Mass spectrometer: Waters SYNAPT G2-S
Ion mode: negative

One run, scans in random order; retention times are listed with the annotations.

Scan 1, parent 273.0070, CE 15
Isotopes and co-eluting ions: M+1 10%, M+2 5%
strong (>30%): 193.050 [C10H9O4- loss of SO3]
medium (5-30%): 121.029 [C7H5O2-] 123.045 [C7H7O2-] 149.024 [C8H5O3-] 194.053
weak (<5%): 122.037
Annotation: Likely formula C10H10O7S ([M-H]-, ion C10H9O7S-). (p = 0.99). Retention time: 179 s.

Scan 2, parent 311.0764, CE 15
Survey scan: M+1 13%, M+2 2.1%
strong (>30%): 135.045 [C8H7O2-]
medium (5-30%): 134.038 136.049
Annotation: Likely formula C14H16O8 ([M-H]-, ion C14H15O8-). (p = 0.98). Retention time: 186 s.
Structure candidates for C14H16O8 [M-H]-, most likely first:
C=Cc1ccc(OC2OC(C(=O)O)C(O)C(O)C2O)c(O)c1, p=23%
C=Cc1ccc(O)c(OC2OC(C(=O)O)C(O)C(O)C2O)c1 (in silico), p=3%
not listed, p=74%

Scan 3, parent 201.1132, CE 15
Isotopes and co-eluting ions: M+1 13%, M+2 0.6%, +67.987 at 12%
strong (>30%): 123.045 [C7H7O2- loss of C3H10O2]
medium (5-30%): 108.022 122.037
weak (<5%): 124.051
Annotation: Ion formula C10H17O4-; adduct and structure open. (p = 0.97). Retention time: 162 s.

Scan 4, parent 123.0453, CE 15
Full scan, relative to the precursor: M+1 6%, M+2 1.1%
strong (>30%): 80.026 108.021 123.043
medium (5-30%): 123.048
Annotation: Ion formula C7H7O2-; adduct and structure open. May be an in-source fragment. (p = 0.98). Retention time: 183 s.

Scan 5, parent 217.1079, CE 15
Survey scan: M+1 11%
strong (>30%): 129.091 [C7H13O2- loss of C3H4O3] 155.107 [C9H15O2- loss of CH2O3] 171.102 [C9H15O3- loss of CH2O2] 217.108 [precursor]
medium (5-30%): 65.890 118.909 122.036 135.047 173.106 198.122
Annotation: Ion formula C10H17O5-; adduct and structure open. (p = 0.96). Retention time: 194 s.

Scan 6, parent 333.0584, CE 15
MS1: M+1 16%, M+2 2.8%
strong (>30%): 134.037 135.045 [C8H7O2-] 159.029 [C6H7O5-] 333.057 [precursor]
medium (5-30%): 71.013 [C3H3O2-] 85.030 [C4H5O2-] 87.008 [C3H3O3-] 97.029 [C5H5O2-] 157.027 [C8H6NaO2-] 174.030
Annotation: Likely formula C14H16O8 ([M+Na-2H]-, ion C14H14NaO8-). This ion alone may not settle the call. (p = 0.91). Retention time: 187 s.

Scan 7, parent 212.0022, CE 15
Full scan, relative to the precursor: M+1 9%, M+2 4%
strong (>30%): 132.045 [C8H6NO- loss of SO3]
medium (5-30%): 76.968 104.051 [C7H6N-] 133.050 212.000 [precursor]
weak (<5%): 105.055
Annotation: Likely formula C8H7NO4S ([M-H]-, ion C8H6NO4S-). (p = 0.99). Retention time: 195 s.
Structure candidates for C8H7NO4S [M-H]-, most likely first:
Indoxyl sulfate, O=S(=O)(O)Oc1c[nH]c2ccccc12, p=36%
not listed, p=64%

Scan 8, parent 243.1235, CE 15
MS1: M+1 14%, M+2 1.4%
strong (>30%): 165.056 [C9H9O3- loss of C3H10O2] 165.092 [C10H13O2- loss of C2H6O3]
medium (5-30%): 107.050 [C7H7O-] 108.021 122.040 123.047 147.081 [C10H11O- loss of C2H8O4] 150.067 166.095 171.105
Annotation: Ion formula C12H19O5-; adduct and structure open. (p = 0.99). Retention time: 171 s.

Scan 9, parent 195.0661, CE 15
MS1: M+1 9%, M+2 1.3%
strong (>30%): 121.030 [C7H5O2- loss of C3H6O2] 135.046 [C8H7O2- loss of C2H4O2] 136.053
medium (5-30%): 93.035 [C6H5O-] 119.051 [C8H7O- loss of C2H4O3] 122.033 195.066 [precursor]
weak (<5%): 150.055
Annotation: Ion formula C10H11O4-; adduct and structure open. (p = 1.00). Retention time: 178 s.

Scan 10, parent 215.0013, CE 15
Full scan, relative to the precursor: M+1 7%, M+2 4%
strong (>30%): 135.045 [C8H7O2- loss of SO3]
medium (5-30%): 134.037 136.048
Annotation: Ion formula C8H7O5S-; adduct and structure open. (p = 1.00). Retention time: 209 s.

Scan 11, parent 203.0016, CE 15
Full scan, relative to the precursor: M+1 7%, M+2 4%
strong (>30%): 123.045 [C7H7O2- loss of SO3]
medium (5-30%): 122.037 124.049
weak (<5%): 203.002 [precursor]
Annotation: Ion formula C7H7O5S-; adduct and structure open. (p = 1.00). Retention time: 166 s.
